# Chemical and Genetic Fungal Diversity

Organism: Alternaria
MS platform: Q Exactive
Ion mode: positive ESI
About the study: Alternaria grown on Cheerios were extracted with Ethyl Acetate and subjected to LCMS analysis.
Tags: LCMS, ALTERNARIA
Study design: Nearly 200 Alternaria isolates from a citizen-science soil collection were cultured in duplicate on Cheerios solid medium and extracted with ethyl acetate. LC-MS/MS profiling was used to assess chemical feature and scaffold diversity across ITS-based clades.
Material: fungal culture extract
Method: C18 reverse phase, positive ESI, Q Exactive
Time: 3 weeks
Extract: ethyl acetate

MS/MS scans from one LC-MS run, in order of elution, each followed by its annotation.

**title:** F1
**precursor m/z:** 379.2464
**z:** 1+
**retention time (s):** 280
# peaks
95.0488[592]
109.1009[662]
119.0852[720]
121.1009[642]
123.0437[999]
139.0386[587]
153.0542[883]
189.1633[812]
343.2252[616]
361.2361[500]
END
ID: Composition C22H35O5+; not identified further. Likely class: Prenol lipids. (p = 1.00).
Peak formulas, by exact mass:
361.2361 C22H33O4+ loss of H2O
343.2252 C22H31O3+ loss of 2 H2O
189.1633 C14H21+ loss of C8H14O5
153.0542 C8H9O3+
139.0386 C7H7O3+
123.0437 C7H7O2+
119.0852 C9H11+
109.1009 C8H13+
95.0488 C6H7O+

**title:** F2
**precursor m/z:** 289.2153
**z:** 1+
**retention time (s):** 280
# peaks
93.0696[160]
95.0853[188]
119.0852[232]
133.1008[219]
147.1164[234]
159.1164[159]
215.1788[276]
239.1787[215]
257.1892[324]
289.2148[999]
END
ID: Composition C19H29O2+; not identified further. (p = 1.00).
Peak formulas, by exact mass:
289.2148 C19H29O2+ precursor
257.1892 C18H25O+ loss of CH4O
239.1787 C18H23+ loss of CH6O2
215.1788 C16H23+ loss of C3H6O2
159.1164 C12H15+ loss of C7H14O2
147.1164 C11H15+ loss of C8H14O2
133.1008 C10H13+ loss of C9H16O2
119.0852 C9H11+ loss of C10H18O2
95.0853 C7H11+ loss of C12H18O2
93.0696 C7H9+ loss of C12H20O2

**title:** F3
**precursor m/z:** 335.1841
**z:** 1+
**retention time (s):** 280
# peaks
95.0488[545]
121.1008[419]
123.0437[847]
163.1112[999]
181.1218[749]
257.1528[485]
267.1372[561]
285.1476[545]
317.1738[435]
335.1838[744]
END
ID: Composition C19H27O5+; not identified further. (p = 1.00).
Peak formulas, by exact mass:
335.1838 C19H27O5+ precursor
317.1738 C19H25O4+ loss of H2O
285.1476 C18H21O3+ loss of CH6O2
267.1372 C18H19O2+ loss of CH8O3
257.1528 C17H21O2+ loss of C2H6O3
181.1218 C11H17O2+ loss of C8H10O3
163.1112 C11H15O+ loss of C8H12O4
123.0437 C7H7O2+
95.0488 C6H7O+

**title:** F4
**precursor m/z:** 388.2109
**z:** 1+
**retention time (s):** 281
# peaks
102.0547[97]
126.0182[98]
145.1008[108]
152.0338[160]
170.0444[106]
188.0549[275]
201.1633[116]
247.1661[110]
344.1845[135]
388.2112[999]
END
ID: Ion formula probably C22H30NO5+. (p = 0.78).
Peak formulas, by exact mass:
388.2112 C22H30NO5+ precursor
344.1845 C20H26NO4+ loss of C2H4O
201.1633 C15H21+ loss of C7H9NO5
188.0549 C7H10NO5+
170.0444 C7H8NO4+
152.0338 C7H6NO3+
145.1008 C11H13+
126.0182 C5H4NO3+
102.0547 C4H8NO2+

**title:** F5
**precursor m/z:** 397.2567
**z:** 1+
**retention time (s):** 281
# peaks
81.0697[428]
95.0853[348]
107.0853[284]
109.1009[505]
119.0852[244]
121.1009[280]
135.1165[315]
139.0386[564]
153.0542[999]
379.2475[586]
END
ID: Composition C22H37O6+; not identified further. Likely class: Prenol lipids. (p = 0.97).
Peak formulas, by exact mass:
379.2475 C22H35O5+ loss of H2O
153.0542 C8H9O3+
139.0386 C7H7O3+
135.1165 C10H15+
119.0852 C9H11+
109.1009 C8H13+
107.0853 C8H11+
95.0853 C7H11+
81.0697 C6H9+

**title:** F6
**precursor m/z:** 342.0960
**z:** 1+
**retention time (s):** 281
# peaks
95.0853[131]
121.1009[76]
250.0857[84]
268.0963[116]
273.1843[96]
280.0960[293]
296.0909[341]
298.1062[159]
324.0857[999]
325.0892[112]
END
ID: Likely formula C18H15NO6 ([M+H]+, ion C18H16NO6+). (p = 0.92).
Peak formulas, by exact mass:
324.0857 C18H14NO5+ loss of H2O
298.1062 C17H16NO4+ loss of CO2
296.0909 C17H14NO4+ loss of CH2O2
280.0960 C17H14NO3+ loss of CH2O3
268.0963 C16H14NO3+ loss of C2H2O3
250.0857 C16H12NO2+ loss of C2H4O4

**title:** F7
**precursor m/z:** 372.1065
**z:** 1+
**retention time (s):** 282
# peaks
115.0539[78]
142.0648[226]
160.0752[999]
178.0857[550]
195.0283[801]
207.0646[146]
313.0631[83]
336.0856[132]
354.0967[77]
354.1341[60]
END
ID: Likely formula C19H17NO7 ([M+H]+, ion C19H18NO7+). (p = 0.80).
Peak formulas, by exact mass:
354.0967 C19H16NO6+ loss of H2O
336.0856 C19H14NO5+ loss of 2 H2O
207.0646 C11H11O4+ loss of C8H7NO3
195.0283 C9H7O5+ loss of C10H11NO2
178.0857 C10H12NO2+ loss of C9H6O5
160.0752 C10H10NO+
142.0648 C10H8N+
115.0539 C9H7+

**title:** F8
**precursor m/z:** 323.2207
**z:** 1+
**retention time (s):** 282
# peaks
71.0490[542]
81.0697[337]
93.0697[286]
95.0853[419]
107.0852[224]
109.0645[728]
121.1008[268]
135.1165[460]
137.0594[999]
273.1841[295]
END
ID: Composition C19H31O4+; not identified further. (p = 1.00).
Peak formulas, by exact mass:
273.1841 C18H25O2+ loss of CH6O2
137.0594 C8H9O2+ loss of C11H22O2
135.1165 C10H15+ loss of C9H16O4
109.0645 C7H9O+
107.0852 C8H11+
95.0853 C7H11+
93.0697 C7H9+
81.0697 C6H9+
71.0490 C4H7O+

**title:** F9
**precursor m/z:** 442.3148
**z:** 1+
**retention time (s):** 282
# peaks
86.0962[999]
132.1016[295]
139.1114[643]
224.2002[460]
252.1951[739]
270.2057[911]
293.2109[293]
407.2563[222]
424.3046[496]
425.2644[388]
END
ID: Likely formula C24H43NO6 ([M+H]+, ion C24H44NO6+). (p = 0.87).
Peak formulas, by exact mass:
424.3046 C24H42NO5+ loss of H2O
293.2109 C18H29O3+ loss of C6H15NO3
270.2057 C15H28NO3+ loss of C9H16O3
252.1951 C15H26NO2+ loss of C9H18O4
224.2002 C14H26NO+
139.1114 C9H15O+
132.1016 C6H14NO2+
86.0962 C5H12N+

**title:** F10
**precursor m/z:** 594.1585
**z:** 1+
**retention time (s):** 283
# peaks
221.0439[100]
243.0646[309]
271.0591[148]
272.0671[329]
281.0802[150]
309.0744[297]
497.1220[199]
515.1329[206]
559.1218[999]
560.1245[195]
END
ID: Likely formula C30H24O12 ([M+NH4]+, ion C30H28NO12+). (p = 0.97).
Structure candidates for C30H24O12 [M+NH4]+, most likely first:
COc1cc(O)c2c(c1)C1=C(c3c(O)c(O)cc(C)c3-c3cc(OC)cc(O)c3C(=O)O)C(=O)C(O)=CC1(C)OC2=O, p=0.20
COc1cc(O)c2c(c1)C1=CC(=O)C3(O)Oc4c(O)cc(C)c(-c5cc(OC)cc(O)c5C(=O)O)c4C3C1(C)OC2=O (in silico), p=0.03
none of these, p=0.77
Peak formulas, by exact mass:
559.1218 C30H23O11+ loss of H2O + NH3
515.1329 C29H23O9+ loss of CH5NO3
497.1220 C29H21O8+ loss of CH7NO4
309.0744 C18H13O5+
281.0802 C17H13O4+
272.0671 C15H12O5+•
271.0591 C15H11O5+
243.0646 C14H11O4+
221.0439 C11H9O5+

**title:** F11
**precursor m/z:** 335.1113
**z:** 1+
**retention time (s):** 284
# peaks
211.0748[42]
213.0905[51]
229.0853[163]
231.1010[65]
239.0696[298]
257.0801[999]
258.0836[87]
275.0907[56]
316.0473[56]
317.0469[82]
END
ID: Likely formula C17H18O7 ([M+H]+, ion C17H19O7+). (p = 0.96).
Peak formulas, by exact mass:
275.0907 C15H15O5+ loss of C2H4O2
257.0801 C15H13O4+ loss of C2H6O3
239.0696 C15H11O3+ loss of C2H8O4
231.1010 C14H15O3+ loss of C3H4O4
229.0853 C14H13O3+ loss of C3H6O4
213.0905 C14H13O2+ loss of C3H6O5
211.0748 C14H11O2+ loss of C3H8O5

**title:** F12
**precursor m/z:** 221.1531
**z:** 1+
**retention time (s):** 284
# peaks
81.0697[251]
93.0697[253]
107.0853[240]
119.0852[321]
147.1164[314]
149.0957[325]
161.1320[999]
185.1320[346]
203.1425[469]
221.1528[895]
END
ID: Composition C14H21O2+; not identified further. (p = 1.00).
Peak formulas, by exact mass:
221.1528 C14H21O2+ precursor
203.1425 C14H19O+ loss of H2O
185.1320 C14H17+ loss of 2 H2O
161.1320 C12H17+ loss of C2H4O2
149.0957 C10H13O+ loss of C4H8O
147.1164 C11H15+ loss of C3H6O2
119.0852 C9H11+ loss of C5H10O2
107.0853 C8H11+ loss of C6H10O2
93.0697 C7H9+ loss of C7H12O2
81.0697 C6H9+ loss of C8H12O2

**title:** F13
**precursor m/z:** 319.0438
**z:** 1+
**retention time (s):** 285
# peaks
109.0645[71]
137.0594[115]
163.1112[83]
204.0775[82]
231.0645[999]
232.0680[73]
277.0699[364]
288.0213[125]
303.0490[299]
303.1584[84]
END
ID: Composition C15H11O8+; not identified further. (p = 0.97).
Peak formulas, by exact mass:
231.0645 C13H11O4+ loss of C2O4

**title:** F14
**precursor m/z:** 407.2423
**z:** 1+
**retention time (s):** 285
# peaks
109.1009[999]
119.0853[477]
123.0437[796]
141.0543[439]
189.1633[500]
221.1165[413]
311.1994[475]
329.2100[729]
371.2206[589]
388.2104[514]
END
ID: Likely formula C23H34O6 ([M+H]+, ion C23H35O6+). (p = 0.93).
Peak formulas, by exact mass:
371.2206 C23H31O4+ loss of 2 H2O
329.2100 C21H29O3+ loss of C2H6O3
311.1994 C21H27O2+ loss of C2H8O4
221.1165 C13H17O3+ loss of C10H18O3
189.1633 C14H21+
141.0543 C7H9O3+
123.0437 C7H7O2+
119.0853 C9H11+
109.1009 C8H13+

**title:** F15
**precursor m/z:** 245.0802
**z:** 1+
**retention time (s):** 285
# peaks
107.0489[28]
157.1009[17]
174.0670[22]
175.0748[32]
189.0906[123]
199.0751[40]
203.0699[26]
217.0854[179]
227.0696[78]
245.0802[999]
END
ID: Likely formula C14H12O4 ([M+H]+, ion C14H13O4+). (p = 0.86).
Peak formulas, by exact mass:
245.0802 C14H13O4+ precursor
227.0696 C14H11O3+ loss of H2O
217.0854 C13H13O3+ loss of CO
203.0699 C12H11O3+ loss of C2H2O
199.0751 C13H11O2+ loss of CH2O2
189.0906 C12H13O2+ loss of C2O2
175.0748 C11H11O2+ loss of C3H2O2
174.0670 C11H10O2+•
157.1009 C12H13+ loss of C2O4
107.0489 C7H7O+ loss of C7H6O3

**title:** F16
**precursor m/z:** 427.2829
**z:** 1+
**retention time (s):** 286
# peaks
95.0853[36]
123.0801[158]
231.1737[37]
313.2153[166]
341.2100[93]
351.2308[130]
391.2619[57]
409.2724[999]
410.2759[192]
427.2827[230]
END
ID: Composition C27H39O4+; not identified further. (p = 1.00).
Peak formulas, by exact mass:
427.2827 C27H39O4+ precursor
409.2724 C27H37O3+ loss of H2O
391.2619 C27H35O2+ loss of 2 H2O
351.2308 C24H31O2+ loss of C3H8O2
341.2100 C22H29O3+ loss of C5H10O
313.2153 C21H29O2+ loss of C6H10O2
123.0801 C8H11O+

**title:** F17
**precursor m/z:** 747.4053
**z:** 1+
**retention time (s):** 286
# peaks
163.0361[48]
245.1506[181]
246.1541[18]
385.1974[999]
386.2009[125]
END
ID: Composition C42H60NaO10+; not identified further. Likely class: Naphthopyrans. (p = 0.97).
Peak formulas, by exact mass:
385.1974 C21H30NaO5+
245.1506 C14H22NaO2+
163.0361 C7H8NaO3+

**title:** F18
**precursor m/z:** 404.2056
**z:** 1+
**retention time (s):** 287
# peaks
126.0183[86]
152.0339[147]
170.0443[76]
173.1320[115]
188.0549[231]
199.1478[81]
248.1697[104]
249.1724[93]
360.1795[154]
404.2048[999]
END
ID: Composition C22H30NO6+; not identified further. (p = 1.00).
Peak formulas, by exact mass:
404.2048 C22H30NO6+ precursor
360.1795 C20H26NO5+ loss of C2H4O
249.1724 C15H23NO2+•
199.1478 C15H19+
188.0549 C7H10NO5+
173.1320 C13H17+
170.0443 C7H8NO4+
152.0339 C7H6NO3+
126.0183 C5H4NO3+

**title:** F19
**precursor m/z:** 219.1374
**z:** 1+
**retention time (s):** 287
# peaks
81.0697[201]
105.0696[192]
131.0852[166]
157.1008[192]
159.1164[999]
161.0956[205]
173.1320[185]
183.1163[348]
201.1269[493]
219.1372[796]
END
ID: Composition C14H19O2+; not identified further. (p = 1.00).
Peak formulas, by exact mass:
219.1372 C14H19O2+ precursor
201.1269 C14H17O+ loss of H2O
183.1163 C14H15+ loss of 2 H2O
173.1320 C13H17+ loss of CH2O2
161.0956 C11H13O+ loss of C3H6O
159.1164 C12H15+ loss of C2H4O2
157.1008 C12H13+ loss of C2H6O2
131.0852 C10H11+ loss of C4H8O2
105.0696 C8H9+ loss of C6H10O2
81.0697 C6H9+ loss of C8H10O2

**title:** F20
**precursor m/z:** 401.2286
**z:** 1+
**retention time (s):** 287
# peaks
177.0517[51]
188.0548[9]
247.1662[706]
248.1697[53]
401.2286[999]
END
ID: Likely formula C22H34O5 ([M+Na]+, ion C22H34NaO5+). Likely class: Prenol lipids. (p = 1.00).
Structure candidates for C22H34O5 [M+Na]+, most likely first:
Tricycloalternarene 7b, COC1CCC2=C(CC3C(C(C)CCC(O)C(C)(C)O)=CCC3(C)O2)C1=O, p=0.09
Tricycloalternarene 7a, COC1CCC(=O)C2=C1OC1(C)CC=C(C(C)CCC(O)C(C)(C)O)C1C2, p=0.07
none of these, p=0.84
Peak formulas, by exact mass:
401.2286 C22H34NaO5+ precursor
247.1662 C14H24NaO2+ loss of C8H10O3
177.0517 C8H10NaO3+
